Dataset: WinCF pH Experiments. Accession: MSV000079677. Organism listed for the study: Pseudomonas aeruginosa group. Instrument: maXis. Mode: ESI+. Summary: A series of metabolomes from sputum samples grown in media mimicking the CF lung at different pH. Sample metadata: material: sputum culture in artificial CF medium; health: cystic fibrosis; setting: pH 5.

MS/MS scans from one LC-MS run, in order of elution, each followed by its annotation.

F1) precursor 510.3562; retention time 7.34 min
  [369.3365]=999 (C23H45O3+ (loss of C2H8NO4P))
  [370.3442]=408
  [213.1131]=174 (C11H17O4+)
  [338.3716]=136
  [93.0656]=119
  [202.1101]=119
  [372.1736]=119
  [157.0862]=116 (C8H13O3+)
  [291.2418]=112
  [314.3289]=111
  [215.0297]=106
  [114.1346]=104
  [215.1113]=104
  [276.2657]=104
  [125.1352]=102
  [128.1439]=101 (C8H18N+)
  [270.2768]=97
  [467.2124]=95
  [191.0359]=94
  [271.2666]=94
  [286.3269]=94
  [328.2342]=94
  [508.4730]=94
  [111.1180]=92
  [151.0709]=92
  [173.0751]=92
  [163.1451]=90
  [374.9744]=90
  [269.1790]=89
  [275.1996]=89 (C18H27O2+)
  [97.0989]=87
  [162.0046]=87
  [295.2892]=87
  [201.9773]=85
  [254.2827]=85 (C17H36N+)
  [331.3201]=85 (C20H43O3+ (loss of C5H10NO4P))
Result: Fragments are those of a lysophosphatidylethanolamine. Mass fits LPE 20:0, C25H52NO7P, as [M+H]+. Branching and the place of the chain on the backbone are not determined.

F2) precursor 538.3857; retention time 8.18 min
  [397.3684]=999 (C25H49O3+ (loss of C2H8NO4P))
  [398.3694]=370
  [155.0099]=177 (C3H8O5P+)
  [366.3697]=155
  [216.0611]=140
  [367.3737]=90
  [173.0176]=83
  [397.4287]=78
  [270.3115]=60
  [109.0978]=57
  [98.9823]=56
  [97.1006]=55 (C7H13+)
  [95.0844]=54 (C7H11+)
  [399.3726]=51
  [142.0258]=50 (C2H9NO4P+)
  [198.0548]=45
  [379.3781]=43
  [124.0787]=43
  [476.4294]=42
  [195.1899]=41
  [217.0656]=40
  [160.0795]=39
  [163.1523]=39
  [199.1056]=38
  [95.1013]=37
  [247.2518]=37
  [155.1757]=37
  [270.2856]=37
  [71.0551]=36
  [167.1449]=36
  [258.2837]=36
  [268.1581]=36
  [365.2299]=36
  [136.0705]=35
  [367.4471]=35
  [368.3772]=35
Result: Fragments are those of a lysophosphatidylethanolamine. Mass fits LPE 22:0, C27H56NO7P, as [M+H]+. The spectrum gives chain length, not branching or attachment site.

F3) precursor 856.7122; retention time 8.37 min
  [184.0724]=999 (C5H15NO4P+)
  [381.2963]=180
  [142.9459]=175
  [185.0722]=116
  [204.0986]=112
  [579.5272]=109
  [676.6453]=107
  [183.9269]=104
  [363.1972]=100
  [382.3088]=94
  [184.1077]=91
  [853.6858]=89
  [674.6819]=84 (C45H88NO2+ (loss of C5H11O5P))
  [279.3034]=82 (C20H39+)
  [679.6891]=82
  [186.0754]=81
  [52.0588]=76
  [460.3030]=76
  [100.9859]=72 (C3HO4+)
  [647.6606]=72
  [229.1309]=71
  [384.3098]=71 (C22H42NO4+)
  [852.6772]=71
  [346.0174]=70
  [525.3469]=70
  [455.3562]=67
  [457.3354]=67
  [459.3312]=66
  [442.3148]=65
  [453.1113]=65
  [381.3547]=64
  [142.0027]=62
  [474.3628]=62
  [205.0852]=61 (C12H13O3+)
  [249.9193]=60
  [795.5946]=60
Result: ether phosphatidylcholine; PC O-42:2; C50H98NO7P; [M+H]+.

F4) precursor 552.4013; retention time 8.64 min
  [411.3843]=999 (C26H51O3+ (loss of C2H8NO4P))
  [412.3846]=159
  [380.3873]=153 (C25H50NO+ (loss of C3H9O6P))
  [381.3896]=89
  [376.3985]=70
  [137.1315]=67 (C10H17+)
  [278.2910]=61
  [98.9819]=52
  [411.4819]=52
  [125.0950]=51 (C8H13O+)
  [348.0835]=51
  [260.0472]=50
  [456.3155]=50
  [112.1238]=49
  [248.1970]=49
  [511.5721]=48
  [216.0647]=47
  [389.3823]=47
  [106.0026]=47
  [251.1226]=47
  [286.3130]=47
  [465.4432]=47
  [549.8503]=46
  [130.0997]=45
  [142.0249]=45
  [298.3056]=45
  [123.1131]=44
  [361.3092]=44
  [434.3410]=44 (C23H49NO4P+ (loss of C5H10O3))
  [475.3545]=43 (C26H52O5P+ (loss of C2H7NO2))
  [153.1546]=42
  [352.1488]=41
  [411.2503]=41 (C19H40O7P+ (loss of C9H19N))
  [155.0121]=41
  [258.1946]=41
  [337.3303]=41
Result: Lipid: LPE 23:0 (C28H58NO7P, [M+H]+).

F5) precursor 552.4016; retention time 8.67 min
  [411.3847]=999 (C26H51O3+ (loss of C2H8NO4P))
  [412.3874]=497
  [380.3888]=284 (C25H50NO+ (loss of C3H9O6P))
  [155.0098]=229 (C3H8O5P+)
  [198.0543]=145
  [413.3898]=138
  [216.0692]=116
  [286.3162]=115
  [411.4745]=111
  [206.1998]=87
  [412.4327]=86
  [336.3685]=82
  [142.0282]=71
  [169.8622]=70
  [153.1719]=69
  [337.3499]=69
  [173.1029]=68
  [215.1199]=66
  [111.1158]=64 (C8H15+)
  [124.0176]=64
  [368.7148]=63
  [396.4353]=62
  [95.0899]=61
  [451.3190]=61 (C23H48O6P+ (loss of C5H11NO))
  [379.2046]=60
  [133.0811]=59
  [169.1118]=58
  [173.0191]=58
  [223.1319]=58 (C13H19O3+)
  [263.1563]=57
  [398.7817]=56
  [408.3533]=56
  [207.0255]=55
  [381.3706]=55 (C25H49O2+ (loss of C3H10NO5P))
  [97.0988]=54
  [211.2367]=54
Result: Level 3: LPE 23:0 | C28H58NO7P | [M+H]+. The spectrum gives chain length, not branching or attachment site.

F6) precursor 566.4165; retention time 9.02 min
  [425.3977]=999 (C27H53O3+ (loss of C2H8NO4P))
  [426.3977]=421
  [427.4158]=305 (C27H55O3+ (loss of C2H6NO4P))
  [156.2001]=158
  [253.2769]=154
  [216.0740]=151
  [243.0845]=151
  [394.3997]=147
  [359.3694]=143
  [173.0766]=141
  [255.2547]=137
  [296.2457]=137
  [421.5077]=135
  [140.1374]=128
  [284.1408]=128 (C14H23NO3P+)
  [497.1949]=128
  [315.1948]=126 (C13H32O6P+)
  [341.2966]=126
  [267.1956]=124 (C16H27O3+)
  [303.1728]=124
  [97.1016]=122 (C7H13+)
  [563.3793]=120
  [466.5328]=118
  [229.2149]=116 (C14H29O2+)
  [273.1616]=116 (C14H26O3P+)
  [480.5033]=116
  [301.1376]=114
  [191.1674]=111 (C13H21N+•)
  [282.3166]=111 (C19H40N+)
  [324.3627]=111 (C22H46N+)
  [109.1070]=109
  [111.1157]=109 (C8H15+)
  [178.0888]=109
  [210.0824]=109
  [368.7066]=109
  [141.1629]=107 (C10H21+)
Result: lysophosphatidylethanolamine; LPE 24:0; C29H60NO7P; [M+H]+.

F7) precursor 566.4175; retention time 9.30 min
  [425.4005]=999 (C27H53O3+ (loss of C2H8NO4P))
  [426.4052]=392
  [216.0600]=188
  [394.4030]=184 (C26H52NO+ (loss of C3H9O6P))
  [123.1156]=106 (C9H15+)
  [426.4777]=100
  [149.0257]=98
  [314.8932]=97
  [124.0171]=88
  [427.4066]=83
  [155.0079]=77
  [397.3110]=77
  [526.3232]=71
  [369.3683]=68
  [351.3575]=67
  [428.4189]=67
  [215.2135]=65
  [109.1011]=64 (C8H13+)
  [219.9900]=64
  [98.9845]=62 (H4O4P+)
  [165.1597]=62
  [271.2596]=62
  [563.3479]=62
  [270.3173]=61
  [166.1011]=60
  [253.2459]=60
  [127.1109]=59 (C8H15O+)
  [300.2870]=59
  [323.1512]=59
  [189.1177]=58
  [225.2185]=58
  [135.1196]=57
  [139.1472]=57 (C10H19+)
  [142.1617]=57
  [142.0312]=56
  [153.1622]=56
Result: [M+H]+ of LPE 24:0, C29H60NO7P (rule-based lipid annotation).

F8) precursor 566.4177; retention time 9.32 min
  [425.3969]=999 (C27H53O3+ (loss of C2H8NO4P))
  [426.4022]=341
  [394.4012]=218
  [155.0098]=149 (C3H8O5P+)
  [427.4061]=119
  [216.0632]=109 (C5H15NO6P+)
  [98.9837]=94 (H4O4P+)
  [425.4741]=82
  [402.4096]=74 (C28H52N+ (loss of CH9O7P))
  [525.3666]=70
  [165.0928]=69
  [142.0249]=66
  [95.0820]=64
  [163.1524]=61
  [173.0203]=60 (C3H10O6P+)
  [287.1981]=60
  [262.2442]=58
  [149.0932]=57
  [155.1807]=57
  [124.0367]=55
  [124.0129]=53
  [97.1007]=52 (C7H13+)
  [184.0804]=52
  [280.1775]=52
  [270.2782]=51 (C17H36NO+)
  [277.3035]=51
  [109.0985]=50
  [198.0497]=50
  [216.1909]=50
  [494.5303]=50
  [300.3138]=49
  [507.1236]=49
  [532.5557]=49
  [408.3929]=48
  [149.1661]=47
  [150.1412]=47
Result: [M+H]+ of LPE 24:0, C29H60NO7P (rule-based lipid annotation).

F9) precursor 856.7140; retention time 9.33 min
  [184.0719]=999 (C5H15NO4P+)
  [185.0758]=132
  [853.6934]=106
  [211.1151]=78
  [215.1925]=76
  [579.6689]=73
  [442.3085]=72
  [797.6274]=72
  [517.9598]=71
  [579.5226]=71
  [183.9159]=70
  [305.1835]=70
  [491.3880]=70 (C27H56O5P+)
  [496.5480]=66
  [292.3021]=65
  [576.4764]=65 (C32H67NO5P+)
  [759.5295]=64
  [363.3104]=63
  [124.0832]=61
  [351.2725]=61
  [162.1358]=60
  [441.3027]=59
  [610.3735]=59
  [682.2819]=59
  [597.4533]=58
  [653.1042]=58
  [795.6025]=58
  [324.0836]=57
  [648.6263]=57 (C42H82NO3+)
  [854.6953]=57
  [760.5543]=56
  [671.5807]=54
  [813.5065]=54
  [849.4020]=53
  [853.6536]=53
  [317.2706]=52
Result: ether phosphatidylcholine; PC O-42:2; C50H98NO7P; [M+H]+.

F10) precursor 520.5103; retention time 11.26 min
  [264.2699]=999 (C18H34N+)
  [265.2701]=682
  [268.2993]=477 (C18H38N+)
  [252.2671]=437 (C17H34N+)
  [505.5242]=317
  [517.4733]=303
  [518.5732]=299
  [506.5733]=294
  [213.1164]=290
  [472.4870]=290 (C33H62N+ (loss of CH4O2))
  [517.3919]=290
  [226.2581]=285
  [150.0443]=277
  [132.1030]=272
  [211.0697]=272
  [285.2990]=268
  [514.7187]=268
  [179.1785]=254 (C13H23+)
  [173.1348]=250
  [517.5502]=250
  [481.4427]=245
  [257.2253]=241 (C19H29+)
  [282.3063]=241
  [313.9665]=241
  [97.1030]=236
  [413.4110]=236
  [122.1054]=232
  [250.2312]=232
  [137.1026]=227
  [256.2634]=227 (C16H34NO+)
  [455.6632]=227
  [130.1047]=223
  [307.1568]=219
  [462.1997]=219
  [321.2355]=214
  [367.0420]=214
Result: Fragments are those of a ceramide. Mass fits Cer 18:1;O2/16:0, C34H67NO3, as [M+H-H2O]+.

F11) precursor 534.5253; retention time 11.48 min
  [264.2685]=999 (C18H34N+)
  [282.2711]=253
  [283.2911]=178
  [532.4452]=168
  [284.2881]=159
  [252.2689]=157 (C17H34N+)
  [532.5521]=157
  [254.2797]=149
  [282.3218]=131
  [532.3461]=123
  [240.2700]=119
  [286.3104]=114 (C18H40NO+)
  [265.2778]=108
  [268.2958]=108
  [280.2727]=106
  [516.5326]=106
  [279.2972]=105
  [271.2798]=100
  [253.2758]=98
  [531.5452]=98
  [259.2886]=96
  [308.8379]=96
  [278.2815]=95
  [289.1289]=93
  [504.5632]=92
  [270.3181]=90
  [323.3870]=87
  [309.3271]=85
  [250.2560]=83
  [518.5394]=82
  [532.5016]=78
  [109.0990]=75
  [238.2530]=75 (C16H32N+)
  [282.7227]=75
  [486.3745]=75
  [270.2903]=74
Result: Level 3: Cer 18:1;O2/17:0 | C35H69NO3 | [M+H-H2O]+. Double-bond positions are not determined.

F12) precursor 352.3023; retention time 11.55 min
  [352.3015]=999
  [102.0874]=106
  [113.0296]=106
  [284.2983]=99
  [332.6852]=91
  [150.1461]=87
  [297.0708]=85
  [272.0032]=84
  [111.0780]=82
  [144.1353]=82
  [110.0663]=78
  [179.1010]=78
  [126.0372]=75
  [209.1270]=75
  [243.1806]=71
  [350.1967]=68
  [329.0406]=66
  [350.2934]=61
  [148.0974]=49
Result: Unassigned.

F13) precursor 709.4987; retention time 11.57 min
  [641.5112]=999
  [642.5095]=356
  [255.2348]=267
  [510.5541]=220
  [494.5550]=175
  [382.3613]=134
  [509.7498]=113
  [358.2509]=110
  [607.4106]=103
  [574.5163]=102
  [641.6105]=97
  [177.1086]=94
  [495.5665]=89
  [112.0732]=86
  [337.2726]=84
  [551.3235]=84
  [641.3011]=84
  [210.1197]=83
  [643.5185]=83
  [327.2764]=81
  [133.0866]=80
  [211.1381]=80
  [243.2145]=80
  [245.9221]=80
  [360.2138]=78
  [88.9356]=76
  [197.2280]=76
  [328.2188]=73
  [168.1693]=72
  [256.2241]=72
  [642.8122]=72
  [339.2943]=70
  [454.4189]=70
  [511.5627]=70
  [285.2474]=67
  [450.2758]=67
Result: Not annotated.

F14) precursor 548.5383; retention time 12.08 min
  [264.2689]=999 (C18H34N+)
  [265.2734]=251
  [252.2682]=201 (C17H34N+)
  [236.2423]=162
  [282.2755]=146
  [546.5395]=143
  [532.5359]=140
  [282.3193]=120
  [492.5481]=107 (C34H70N+ (loss of C2O2))
  [511.5706]=104
  [546.5015]=104
  [256.2715]=98
  [548.5403]=96 (C36H70NO2+ (precursor))
  [245.2334]=87
  [312.3221]=84
  [534.5493]=84
  [510.5696]=82
  [533.5645]=82
  [177.0158]=80
  [329.2348]=78
  [296.3376]=77
  [545.6156]=76
  [268.3005]=74 (C18H38N+)
  [280.2668]=74
  [107.9699]=72
  [109.1027]=71
  [380.4082]=71
  [284.9585]=70
  [545.5532]=70
  [149.8853]=68
  [207.1250]=67
  [494.5648]=67
  [530.5247]=67
  [229.1242]=66
  [284.2961]=65 (C18H38NO+)
  [464.5077]=65
Result: Lipid: Cer 18:1;O2/18:0 (C36H71NO3, [M+H-H2O]+).
